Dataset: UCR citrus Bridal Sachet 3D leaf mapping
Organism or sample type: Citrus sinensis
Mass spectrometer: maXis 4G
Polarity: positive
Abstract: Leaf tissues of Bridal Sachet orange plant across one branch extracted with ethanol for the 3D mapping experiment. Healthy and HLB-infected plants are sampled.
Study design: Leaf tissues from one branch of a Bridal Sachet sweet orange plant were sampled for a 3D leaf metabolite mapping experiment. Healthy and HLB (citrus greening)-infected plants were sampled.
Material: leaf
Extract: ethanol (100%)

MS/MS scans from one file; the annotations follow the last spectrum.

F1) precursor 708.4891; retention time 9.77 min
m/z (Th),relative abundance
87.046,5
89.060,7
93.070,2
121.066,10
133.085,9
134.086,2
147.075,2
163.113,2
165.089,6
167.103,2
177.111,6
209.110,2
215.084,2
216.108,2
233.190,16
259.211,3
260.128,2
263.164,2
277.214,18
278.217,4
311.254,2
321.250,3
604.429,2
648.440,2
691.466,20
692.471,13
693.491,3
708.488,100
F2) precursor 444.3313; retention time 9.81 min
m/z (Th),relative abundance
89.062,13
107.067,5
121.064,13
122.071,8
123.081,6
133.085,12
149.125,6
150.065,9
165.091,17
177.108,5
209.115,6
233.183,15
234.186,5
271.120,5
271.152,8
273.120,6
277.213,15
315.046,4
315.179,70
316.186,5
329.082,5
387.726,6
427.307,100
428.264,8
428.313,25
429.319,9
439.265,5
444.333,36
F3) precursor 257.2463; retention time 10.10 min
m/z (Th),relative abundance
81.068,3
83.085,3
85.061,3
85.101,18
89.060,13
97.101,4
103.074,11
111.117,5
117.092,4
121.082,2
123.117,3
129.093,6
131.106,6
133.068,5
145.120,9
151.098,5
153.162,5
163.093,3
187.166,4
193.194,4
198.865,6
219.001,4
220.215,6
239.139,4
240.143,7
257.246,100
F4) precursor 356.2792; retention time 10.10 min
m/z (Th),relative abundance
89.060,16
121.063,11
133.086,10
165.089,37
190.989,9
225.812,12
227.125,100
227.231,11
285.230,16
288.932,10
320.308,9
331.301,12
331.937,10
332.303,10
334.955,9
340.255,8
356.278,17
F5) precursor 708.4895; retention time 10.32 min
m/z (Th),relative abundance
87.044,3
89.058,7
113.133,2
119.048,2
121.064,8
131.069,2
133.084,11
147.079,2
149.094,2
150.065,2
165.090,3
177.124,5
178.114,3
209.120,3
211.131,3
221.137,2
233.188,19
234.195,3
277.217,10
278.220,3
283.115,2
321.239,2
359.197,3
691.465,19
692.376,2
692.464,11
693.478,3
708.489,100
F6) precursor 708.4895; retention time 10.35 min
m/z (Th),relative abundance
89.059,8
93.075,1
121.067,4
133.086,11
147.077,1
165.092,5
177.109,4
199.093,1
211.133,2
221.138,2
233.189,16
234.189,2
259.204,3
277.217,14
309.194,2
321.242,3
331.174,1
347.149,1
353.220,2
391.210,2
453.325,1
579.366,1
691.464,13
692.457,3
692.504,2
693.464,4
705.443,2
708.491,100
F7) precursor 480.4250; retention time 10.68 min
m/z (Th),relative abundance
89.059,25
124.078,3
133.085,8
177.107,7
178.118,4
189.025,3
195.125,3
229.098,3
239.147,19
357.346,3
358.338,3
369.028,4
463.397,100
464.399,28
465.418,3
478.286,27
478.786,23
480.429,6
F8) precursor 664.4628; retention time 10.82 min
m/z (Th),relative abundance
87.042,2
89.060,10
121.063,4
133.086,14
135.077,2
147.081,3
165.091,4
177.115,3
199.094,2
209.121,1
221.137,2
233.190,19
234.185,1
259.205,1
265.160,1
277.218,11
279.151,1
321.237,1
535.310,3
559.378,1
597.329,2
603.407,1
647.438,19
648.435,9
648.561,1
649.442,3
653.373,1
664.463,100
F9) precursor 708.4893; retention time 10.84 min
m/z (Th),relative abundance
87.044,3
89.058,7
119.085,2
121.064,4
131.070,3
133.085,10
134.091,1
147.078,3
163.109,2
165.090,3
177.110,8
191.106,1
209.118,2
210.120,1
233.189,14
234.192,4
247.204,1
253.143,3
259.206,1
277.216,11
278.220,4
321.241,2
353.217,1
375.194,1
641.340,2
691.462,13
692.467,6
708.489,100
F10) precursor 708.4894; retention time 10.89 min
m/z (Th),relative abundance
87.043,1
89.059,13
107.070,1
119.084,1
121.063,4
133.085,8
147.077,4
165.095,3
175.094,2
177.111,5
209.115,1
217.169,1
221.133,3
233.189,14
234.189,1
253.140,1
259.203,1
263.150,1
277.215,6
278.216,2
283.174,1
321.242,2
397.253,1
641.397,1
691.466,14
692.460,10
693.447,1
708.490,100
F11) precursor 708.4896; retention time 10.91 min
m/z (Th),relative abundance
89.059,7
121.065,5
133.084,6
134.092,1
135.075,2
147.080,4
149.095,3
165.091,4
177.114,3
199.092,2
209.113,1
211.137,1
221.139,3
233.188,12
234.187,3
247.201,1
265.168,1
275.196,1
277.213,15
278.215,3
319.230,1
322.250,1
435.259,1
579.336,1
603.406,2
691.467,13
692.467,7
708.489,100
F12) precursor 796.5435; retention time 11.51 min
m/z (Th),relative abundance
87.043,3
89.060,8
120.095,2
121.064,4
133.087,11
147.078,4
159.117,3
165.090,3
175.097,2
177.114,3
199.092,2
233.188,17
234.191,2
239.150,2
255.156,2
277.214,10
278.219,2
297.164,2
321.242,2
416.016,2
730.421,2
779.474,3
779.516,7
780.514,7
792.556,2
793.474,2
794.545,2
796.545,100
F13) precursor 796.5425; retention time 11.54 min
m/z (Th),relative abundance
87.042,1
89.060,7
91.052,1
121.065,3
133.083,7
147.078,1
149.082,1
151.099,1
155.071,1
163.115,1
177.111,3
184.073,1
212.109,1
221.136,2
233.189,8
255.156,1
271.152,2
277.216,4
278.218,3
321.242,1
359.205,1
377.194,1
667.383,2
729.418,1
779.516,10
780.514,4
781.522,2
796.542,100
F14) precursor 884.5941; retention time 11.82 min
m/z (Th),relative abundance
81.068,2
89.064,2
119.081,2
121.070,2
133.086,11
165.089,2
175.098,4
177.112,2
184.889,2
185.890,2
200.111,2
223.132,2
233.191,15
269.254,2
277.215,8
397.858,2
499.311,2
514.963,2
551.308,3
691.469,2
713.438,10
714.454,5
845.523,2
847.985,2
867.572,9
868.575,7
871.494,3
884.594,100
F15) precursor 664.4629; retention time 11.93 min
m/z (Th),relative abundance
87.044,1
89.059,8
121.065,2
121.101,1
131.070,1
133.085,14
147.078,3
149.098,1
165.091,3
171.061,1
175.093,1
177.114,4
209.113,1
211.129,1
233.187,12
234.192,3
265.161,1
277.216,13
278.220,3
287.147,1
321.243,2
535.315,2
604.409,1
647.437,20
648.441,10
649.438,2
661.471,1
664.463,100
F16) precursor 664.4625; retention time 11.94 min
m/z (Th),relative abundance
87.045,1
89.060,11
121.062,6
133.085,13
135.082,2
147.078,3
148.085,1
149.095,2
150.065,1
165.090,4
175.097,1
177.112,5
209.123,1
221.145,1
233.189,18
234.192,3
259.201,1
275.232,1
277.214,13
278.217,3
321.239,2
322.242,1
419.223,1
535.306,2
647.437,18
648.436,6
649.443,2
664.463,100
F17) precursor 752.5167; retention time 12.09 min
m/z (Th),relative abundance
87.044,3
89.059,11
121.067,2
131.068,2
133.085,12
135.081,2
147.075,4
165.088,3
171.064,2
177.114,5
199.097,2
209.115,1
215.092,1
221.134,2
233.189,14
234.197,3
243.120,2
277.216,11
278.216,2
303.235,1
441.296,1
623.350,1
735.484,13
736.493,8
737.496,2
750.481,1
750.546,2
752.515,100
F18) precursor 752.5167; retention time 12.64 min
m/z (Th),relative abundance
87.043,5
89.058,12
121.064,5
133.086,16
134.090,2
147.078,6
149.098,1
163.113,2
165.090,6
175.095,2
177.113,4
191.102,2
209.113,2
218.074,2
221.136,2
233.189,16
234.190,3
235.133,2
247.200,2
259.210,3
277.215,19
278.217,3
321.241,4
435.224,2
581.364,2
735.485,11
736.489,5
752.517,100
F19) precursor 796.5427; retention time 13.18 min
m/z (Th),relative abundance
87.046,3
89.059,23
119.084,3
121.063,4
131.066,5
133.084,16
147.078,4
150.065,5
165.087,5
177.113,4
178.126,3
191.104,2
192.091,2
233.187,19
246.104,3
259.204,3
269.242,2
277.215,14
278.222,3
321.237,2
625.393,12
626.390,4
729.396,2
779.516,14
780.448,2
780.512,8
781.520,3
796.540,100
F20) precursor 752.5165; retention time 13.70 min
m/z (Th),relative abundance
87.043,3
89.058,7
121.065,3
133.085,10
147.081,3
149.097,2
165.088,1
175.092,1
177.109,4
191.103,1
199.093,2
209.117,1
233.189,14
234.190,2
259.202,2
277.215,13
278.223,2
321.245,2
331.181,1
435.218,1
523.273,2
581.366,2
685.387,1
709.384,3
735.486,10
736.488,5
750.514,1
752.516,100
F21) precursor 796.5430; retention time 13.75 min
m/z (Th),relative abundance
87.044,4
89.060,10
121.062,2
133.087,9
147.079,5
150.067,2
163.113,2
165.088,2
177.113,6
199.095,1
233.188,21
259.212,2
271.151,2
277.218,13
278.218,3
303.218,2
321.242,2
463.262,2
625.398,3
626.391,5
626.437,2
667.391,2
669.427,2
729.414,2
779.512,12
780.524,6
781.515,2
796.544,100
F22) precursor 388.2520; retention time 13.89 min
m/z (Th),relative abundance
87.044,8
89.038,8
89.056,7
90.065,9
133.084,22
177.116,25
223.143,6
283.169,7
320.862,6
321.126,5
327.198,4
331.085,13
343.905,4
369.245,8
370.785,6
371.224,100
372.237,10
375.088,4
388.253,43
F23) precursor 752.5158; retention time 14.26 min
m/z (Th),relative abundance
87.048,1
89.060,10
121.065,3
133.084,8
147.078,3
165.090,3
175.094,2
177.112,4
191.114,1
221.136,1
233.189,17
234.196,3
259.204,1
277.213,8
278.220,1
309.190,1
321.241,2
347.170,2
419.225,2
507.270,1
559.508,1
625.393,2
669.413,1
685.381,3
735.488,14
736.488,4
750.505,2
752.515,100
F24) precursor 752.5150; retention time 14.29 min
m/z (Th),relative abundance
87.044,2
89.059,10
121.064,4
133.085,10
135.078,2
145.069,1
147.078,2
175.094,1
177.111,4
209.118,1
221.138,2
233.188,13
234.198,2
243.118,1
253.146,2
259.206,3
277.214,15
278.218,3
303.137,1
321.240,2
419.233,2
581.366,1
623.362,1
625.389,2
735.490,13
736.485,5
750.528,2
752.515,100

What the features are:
F1 (708.4891): Ion C36H70NO12+, likely [M+NH4]+ of C36H66O12; structure open.
Peaks:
- 708.488 C36H70NO12+ precursor
- 691.466 C36H67O12+ (NH3 lost)
- 311.254 C19H35O3+
- 277.214 C18H29O2+
- 263.164 C16H23O3+
- 260.128 C15H18NO3+
- 233.190 C16H25O+
- 215.084 C17H11+
- 177.111 C8H17O4+
- 165.089 C10H13O2+
- 133.085 C6H13O3+
- 121.066 C8H9O+
- 93.070 C7H9+
- 89.060 C4H9O2+
Possible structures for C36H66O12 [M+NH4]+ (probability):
- Octoxynol-11, CC(C)(C)CC(C)(C)c1ccc(OCCOCCOCCOCCOCCOCCOCCOCCOCCOCCOCCO)cc1 (0.51)
- CCCCCCCCc1ccc(OCCOCCOCCOCCOCCOCCOCCOCCOCCOCCOCCO)cc1 (0.11)
- other (0.38)
F2 (444.3313): Ion C24H46NO6+, likely [M+NH4]+ of C24H42O6; structure open. Class: Benzene and substituted derivatives.
Peaks:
- 444.333 C24H46NO6+ precursor
- 427.307 C24H43O6+ (NH3 lost)
- 315.179 C16H27O6+
- 271.152 C14H23O5+
- 209.115 C12H17O3+
- 165.091 C10H13O2+
- 123.081 C8H11O+
- 121.064 C8H9O+
Possible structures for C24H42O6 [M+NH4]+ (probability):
- CC(C)(C)CC(C)(C)c1ccc(OCCOCCOCCOCCOCCO)cc1 (0.63)
- other (0.37)
F3 (257.2463): Ion C16H33O2+, likely [M+H]+ of C16H32O2; structure open. (p = 0.91).
Peaks:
- 257.246 C16H33O2+ precursor
- 193.194 C14H25+ (C2H8O2 lost)
- 153.162 C11H21+
- 131.106 C7H15O2+
- 123.117 C9H15+
- 117.092 C6H13O2+
- 111.117 C8H15+
- 103.074 C5H11O2+
- 97.101 C7H13+
- 85.101 C6H13+
- 83.085 C6H11+
- 81.068 C6H9+
Possible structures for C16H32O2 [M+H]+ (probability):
- Methyl pentadecanoate, CCCCCCCCCCCCCCC(=O)OC (0.08)
- Ethyl myristate, CCCCCCCCCCCCCC(=O)OCC (0.04)
- Palmitic acid, CCCCCCCCCCCCCCCC(=O)O (0.04)
- other (0.84)
F4 (356.2792): Composition C20H38NO4+; not identified further.
Peaks:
- 356.278 C20H38NO4+ precursor
- 227.125 C12H19O4+
- 165.089 C10H13O2+
- 121.063 C8H9O+
F5 (708.4895): Ion C36H70NO12+, likely [M+NH4]+ of C36H66O12; structure open. (p = 0.94).
Peaks:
- 708.489 C36H70NO12+ precursor
- 691.465 C36H67O12+ (NH3 lost)
- 359.197 C25H27O2+
- 321.239 C20H33O3+
- 283.115 C14H19O6+
- 277.217 C18H29O2+
- 233.188 C16H25O+
- 221.137 C10H21O5+
- 211.131 C12H19O3+
- 165.090 C10H13O2+
- 147.079 C10H11O+
- 133.084 C6H13O3+
- 131.069 C6H11O3+
- 121.064 C8H9O+
- 119.048 C8H7O+
- 113.133 C8H17+
- 89.058 C4H9O2+
- 87.044 C4H7O2+
Possible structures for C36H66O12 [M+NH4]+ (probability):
- Octoxynol-11, CC(C)(C)CC(C)(C)c1ccc(OCCOCCOCCOCCOCCOCCOCCOCCOCCOCCOCCO)cc1 (0.51)
- CCCCCCCCc1ccc(OCCOCCOCCOCCOCCOCCOCCOCCOCCOCCOCCO)cc1 (0.11)
- other (0.38)
F6 (708.4895): Composition C36H70NO12+; not identified further. (p = 0.98).
Peaks:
- 708.491 C36H70NO12+ precursor
- 692.457 C35H66NO12+ (CH4 lost)
- 691.464 C36H67O12+ (NH3 lost)
- 347.149 C19H23O6+
- 331.174 C16H27O7+
- 321.242 C20H33O3+
- 277.217 C18H29O2+
- 259.204 C18H27O+
- 233.189 C16H25O+
- 221.138 C10H21O5+
- 211.133 C12H19O3+
- 165.092 C10H13O2+
- 133.086 C6H13O3+
- 89.059 C4H9O2+
F7 (480.4250): Ion C26H58NO6+, likely [M+NH4]+ of C26H54O6; structure open.
Peaks:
- 480.429 C26H58NO6+ precursor
- 463.397 C26H55O6+ (NH3 lost)
- 239.147 C10H23O6+
Possible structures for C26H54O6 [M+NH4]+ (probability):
- 2-[2-[2-[2-(2-hexadecoxyethoxy)ethoxy]ethoxy]ethoxy]ethanol, CCCCCCCCCCCCCCCCOCCOCCOCCOCCOCCO (0.41)
- other (0.59)
F8 (664.4628): Composition C34H66NO11+; not identified further. Class: Benzene and substituted derivatives. (p = 0.94).
Peaks:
- 664.463 C34H66NO11+ precursor
- 648.435 C33H62NO11+ (CH4 lost)
- 647.438 C34H63O11+ (NH3 lost)
- 603.407 C32H59O10+ (C2H7NO lost)
- 559.378 C30H55O9+
- 535.310 C26H47O11+
- 277.218 C18H29O2+
- 265.160 C19H21O+
- 259.205 C18H27O+
- 234.185 C15H24NO+
- 233.190 C16H25O+
- 221.137 C10H21O5+
- 199.094 C10H15O4+
- 165.091 C10H13O2+
- 147.081 C10H11O+
- 133.086 C6H13O3+
- 121.063 C8H9O+
- 89.060 C4H9O2+
- 87.042 C4H7O2+
F9 (708.4893): Ion C36H70NO12+, likely [M+NH4]+ of C36H66O12; structure open. (p = 0.95).
Peaks:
- 691.462 C36H67O12+ (NH3 lost)
- 375.194 C25H27O3+
- 353.217 C16H33O8+
- 321.241 C20H33O3+
- 277.216 C18H29O2+
- 259.206 C18H27O+
- 253.143 C14H21O4+
- 247.204 C17H27O+
- 233.189 C16H25O+
- 209.118 C12H17O3+
- 191.106 C12H15O2+
- 177.110 C8H17O4+
- 165.090 C10H13O2+
- 133.085 C6H13O3+
- 131.070 C6H11O3+
- 121.064 C8H9O+
- 119.085 C9H11+
- 87.044 C4H7O2+
Possible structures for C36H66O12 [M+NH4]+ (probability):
- Octoxynol-11, CC(C)(C)CC(C)(C)c1ccc(OCCOCCOCCOCCOCCOCCOCCOCCOCCOCCOCCO)cc1 (0.51)
- CCCCCCCCc1ccc(OCCOCCOCCOCCOCCOCCOCCOCCOCCOCCOCCO)cc1 (0.11)
- other (0.38)
F10 (708.4894): Composition C36H70NO12+; not identified further. (p = 0.98).
Peaks:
- 708.490 C36H70NO12+ precursor
- 692.460 C35H66NO12+ (CH4 lost)
- 691.466 C36H67O12+ (NH3 lost)
- 321.242 C20H33O3+
- 283.174 C12H27O7+
- 277.215 C18H29O2+
- 259.203 C18H27O+
- 233.189 C16H25O+
- 221.133 C17H17+
- 209.115 C12H17O3+
- 177.111 C8H17O4+
- 175.094 C8H15O4+
- 133.085 C6H13O3+
- 121.063 C8H9O+
- 119.084 C9H11+
- 107.070 C4H11O3+
- 89.059 C4H9O2+
- 87.043 C4H7O2+
F11 (708.4896): Composition C36H70NO12+; not identified further.
Peaks:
- 708.489 C36H70NO12+ precursor
- 603.406 C32H59O10+
- 579.336 C28H51O12+
- 435.259 C21H39O9+
- 322.250 C23H32N+
- 277.213 C18H29O2+
- 233.188 C16H25O+
- 221.139 C10H21O5+
- 165.091 C10H13O2+
- 149.095 C10H13O+
- 147.080 C10H11O+
- 133.084 C6H13O3+
- 121.065 C8H9O+
- 89.059 C4H9O2+
F12 (796.5435): Composition C40H78NO14+; not identified further.
Peaks:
- 796.545 C40H78NO14+ precursor
- 780.514 C39H74NO14+ (CH4 lost)
- 779.516 C40H75O14+ (NH3 lost)
- 321.242 C20H33O3+
- 297.164 C23H21+
- 277.214 C18H29O2+
- 255.156 C14H23O4+
- 233.188 C16H25O+
- 175.097 C8H15O4+
- 165.090 C10H13O2+
- 159.117 C12H15+
- 133.087 C6H13O3+
- 121.064 C8H9O+
- 89.060 C4H9O2+
- 87.043 C4H7O2+
F13 (796.5425): Composition C40H78NO14+; not identified further.
Peaks:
- 796.542 C40H78NO14+ precursor
- 780.514 C39H74NO14+ (CH4 lost)
- 779.516 C40H75O14+ (NH3 lost)
- 667.383 C32H59O14+
- 377.194 C21H29O6+
- 359.205 C18H31O7+
- 321.242 C20H33O3+
- 277.216 C18H29O2+
- 271.152 C14H23O5+
- 255.156 C14H23O4+
- 233.189 C16H25O+
- 221.136 C10H21O5+
- 177.111 C8H17O4+
- 155.071 C8H11O3+
- 149.082 C6H13O4+
- 147.078 C10H11O+
- 121.065 C8H9O+
- 89.060 C4H9O2+
F14 (884.5941): Unassigned.
F15 (664.4629): Composition C34H66NO11+; not identified further. Class: Benzene and substituted derivatives.
Peaks:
- 664.463 C34H66NO11+ precursor
- 647.437 C34H63O11+ (NH3 lost)
- 604.409 C31H58NO10+ (C3H8O lost)
- 321.243 C20H33O3+
- 287.147 C14H23O6+
- 277.216 C18H29O2+
- 265.161 C12H25O6+
- 233.187 C16H25O+
- 165.091 C10H13O2+
- 133.085 C6H13O3+
- 131.070 C6H11O3+
- 121.101 C9H13+
- 121.065 C8H9O+
- 89.059 C4H9O2+
- 87.044 C4H7O2+
F16 (664.4625): Composition C34H66NO11+; not identified further. Class: Benzene and substituted derivatives. (p = 0.99).
Peaks:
- 664.463 C34H66NO11+ precursor
- 648.436 C33H62NO11+ (CH4 lost)
- 647.437 C34H63O11+ (NH3 lost)
- 535.306 C26H47O11+
- 419.223 C20H35O9+
- 321.239 C20H33O3+
- 277.214 C18H29O2+
- 233.189 C16H25O+
- 177.112 C8H17O4+
- 175.097 C8H15O4+
- 165.090 C10H13O2+
- 149.095 C10H13O+
- 147.078 C10H11O+
- 133.085 C6H13O3+
- 89.060 C4H9O2+
- 87.045 C4H7O2+
F17 (752.5167): Composition C38H74NO13+; not identified further.
Peaks:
- 752.515 C38H74NO13+ precursor
- 735.484 C38H71O13+ (NH3 lost)
- 277.216 C18H29O2+
- 243.120 C12H19O5+
- 233.189 C16H25O+
- 221.134 C17H17+
- 215.092 C10H15O5+
- 209.115 C12H17O3+
- 199.097 C10H15O4+
- 171.064 C8H11O4+
- 135.081 C9H11O+
- 133.085 C6H13O3+
- 131.068 C6H11O3+
- 89.059 C4H9O2+
- 87.044 C4H7O2+
F18 (752.5167): Composition C38H74NO13+; not identified further.
Peaks:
- 752.517 C38H74NO13+ precursor
- 735.485 C38H71O13+ (NH3 lost)
- 435.224 C20H35O10+
- 321.241 C20H33O3+
- 277.215 C18H29O2+
- 235.133 C14H19O3+
- 233.189 C16H25O+
- 221.136 C10H21O5+
- 177.113 C8H17O4+
- 175.095 C8H15O4+
- 165.090 C10H13O2+
- 163.113 C11H15O+
- 147.078 C10H11O+
- 133.086 C6H13O3+
- 121.064 C8H9O+
- 87.043 C4H7O2+
F19 (796.5427): Composition C40H78NO14+; not identified further. (p = 0.96).
Peaks:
- 796.540 C40H78NO14+ precursor
- 780.512 C39H74NO14+ (CH4 lost)
- 779.516 C40H75O14+ (NH3 lost)
- 277.215 C18H29O2+
- 259.204 C18H27O+
- 233.187 C16H25O+
- 177.113 C8H17O4+
- 119.084 C9H11+
- 89.059 C4H9O2+
F20 (752.5165): Composition C38H74NO13+; not identified further. (p = 0.99).
Peaks:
- 752.516 C38H74NO13+ precursor
- 736.488 C37H70NO13+ (CH4 lost)
- 735.486 C38H71O13+ (NH3 lost)
- 523.273 C24H43O12+
- 435.218 C20H35O10+
- 277.215 C18H29O2+
- 233.189 C16H25O+
- 209.117 C12H17O3+
- 147.081 C10H11O+
- 133.085 C6H13O3+
- 121.065 C8H9O+
- 89.058 C4H9O2+
- 87.043 C4H7O2+
F21 (796.5430): Composition C40H78NO14+; not identified further. (p = 0.96).
Peaks:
- 796.544 C40H78NO14+ precursor
- 779.512 C40H75O14+ (NH3 lost)
- 667.391 C32H59O14+
- 321.242 C20H33O3+
- 277.218 C18H29O2+
- 271.151 C14H23O5+
- 233.188 C16H25O+
- 199.095 C10H15O4+
- 177.113 C8H17O4+
- 163.113 C11H15O+
- 147.079 C10H11O+
- 89.060 C4H9O2+
- 87.044 C4H7O2+
F22 (388.2520): Composition C16H38NO9+; not identified further. Class: Organooxygen compounds.
Peaks:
- 388.253 C16H38NO9+ precursor
- 371.224 C16H35O9+ (NH3 lost)
- 133.084 C6H13O3+
- 89.038 C7H5+
- 87.044 C4H7O2+
F23 (752.5158): Composition C38H74NO13+; not identified further.
Peaks:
- 752.515 C38H74NO13+ precursor
- 736.488 C37H70NO13+ (CH4 lost)
- 735.488 C38H71O13+ (NH3 lost)
- 559.508 C37H67O3+
- 419.225 C20H35O9+
- 347.170 C16H27O8+
- 321.241 C20H33O3+
- 309.190 C14H29O7+
- 277.213 C18H29O2+
- 259.204 C18H27O+
- 233.189 C16H25O+
- 221.136 C10H21O5+
- 177.112 C8H17O4+
- 165.090 C10H13O2+
- 133.084 C6H13O3+
- 121.065 C8H9O+
- 89.060 C4H9O2+
F24 (752.5150): Composition C38H74NO13+; not identified further.
Peaks:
- 752.515 C38H74NO13+ precursor
- 736.485 C37H70NO13+ (CH4 lost)
- 735.490 C38H71O13+ (NH3 lost)
- 623.362 C30H55O13+
- 321.240 C20H33O3+
- 303.137 C21H19O2+
- 277.214 C18H29O2+
- 259.206 C18H27O+
- 243.118 C19H15+
- 233.188 C16H25O+
- 221.138 C10H21O5+
- 209.118 C12H17O3+
- 177.111 C8H17O4+
- 147.078 C10H11O+
- 133.085 C6H13O3+
- 121.064 C8H9O+
- 89.059 C4H9O2+
- 87.044 C4H7O2+
